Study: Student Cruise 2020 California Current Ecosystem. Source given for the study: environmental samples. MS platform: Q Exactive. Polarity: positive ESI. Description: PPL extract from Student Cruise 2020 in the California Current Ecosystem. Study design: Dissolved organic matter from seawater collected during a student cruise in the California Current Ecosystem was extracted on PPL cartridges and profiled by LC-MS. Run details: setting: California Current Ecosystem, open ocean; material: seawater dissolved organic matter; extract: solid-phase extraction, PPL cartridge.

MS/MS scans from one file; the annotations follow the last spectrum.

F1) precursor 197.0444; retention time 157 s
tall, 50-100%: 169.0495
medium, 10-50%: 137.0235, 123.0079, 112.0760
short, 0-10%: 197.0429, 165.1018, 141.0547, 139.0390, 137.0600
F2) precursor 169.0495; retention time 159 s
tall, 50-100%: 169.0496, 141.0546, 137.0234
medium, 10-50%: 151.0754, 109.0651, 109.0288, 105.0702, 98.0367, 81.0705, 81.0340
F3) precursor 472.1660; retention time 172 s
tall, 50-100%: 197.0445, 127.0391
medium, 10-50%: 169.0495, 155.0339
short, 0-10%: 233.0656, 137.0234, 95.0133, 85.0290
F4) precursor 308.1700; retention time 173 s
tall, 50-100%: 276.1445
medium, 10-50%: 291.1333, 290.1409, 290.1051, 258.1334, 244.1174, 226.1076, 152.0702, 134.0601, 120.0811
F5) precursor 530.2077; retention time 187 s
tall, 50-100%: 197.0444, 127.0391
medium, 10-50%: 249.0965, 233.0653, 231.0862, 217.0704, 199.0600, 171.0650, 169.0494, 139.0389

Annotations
F1 (197.0444): Ion formula C9H9O5+; adduct and structure open.
Peak assignments: m/z 137.0235 C7H5O3+ (C2H4O2 lost) | m/z 139.0390 C7H7O3+ (C2H2O2 lost) | m/z 141.0547 C7H9O3+ (C2O2 lost) | m/z 169.0495 C8H9O4+ (CO lost) | m/z 197.0429 C9H9O5+ precursor
F2 (169.0495): Ion formula C8H9O4+; adduct and structure open.
Peak assignments: m/z 81.0340 C5H5O+ (C3H4O3 lost) | m/z 81.0705 C6H9+ (C2O4 lost) | m/z 109.0288 C6H5O2+ (C2H4O2 lost) | m/z 137.0234 C7H5O3+ (CH4O lost) | m/z 141.0546 C7H9O3+ (CO lost) | m/z 169.0496 C8H9O4+ precursor
F3 (472.1660): Ion C17H30NO14+, likely [M+NH4]+ of C17H26O14; structure open.
Peak assignments: m/z 85.0290 C4H5O2+ | m/z 95.0133 C5H3O2+ | m/z 127.0391 C6H7O3+ | m/z 137.0234 C7H5O3+ | m/z 155.0339 C7H7O4+ | m/z 169.0495 C8H9O4+ | m/z 197.0445 C9H9O5+ | m/z 233.0656 C9H13O7+
F4 (308.1700): Ion formula C13H26NO7+; adduct and structure open. This ion alone may not settle the call. Confidence 0.91.
Peak assignments: m/z 120.0811 C8H10N+ (C5H16O7 lost) | m/z 134.0601 C8H8NO+ (C5H18O6 lost) | m/z 152.0702 C8H10NO2+ (C5H16O5 lost) | m/z 226.1076 C11H16NO4+ (C2H10O3 lost) | m/z 258.1334 C12H20NO5+ (CH6O2 lost) | m/z 276.1445 C12H22NO6+ (CH4O lost)
F5 (530.2077): Ion C20H36NO15+, likely [M+NH4]+ of C20H32O15; structure open. Class: Organooxygen compounds.
Peak assignments: m/z 127.0391 C6H7O3+ | m/z 139.0389 C7H7O3+ | m/z 169.0494 C8H9O4+ | m/z 171.0650 C8H11O4+ | m/z 197.0444 C9H9O5+ | m/z 199.0600 C9H11O5+ | m/z 217.0704 C9H13O6+ | m/z 231.0862 C10H15O6+ | m/z 233.0653 C9H13O7+
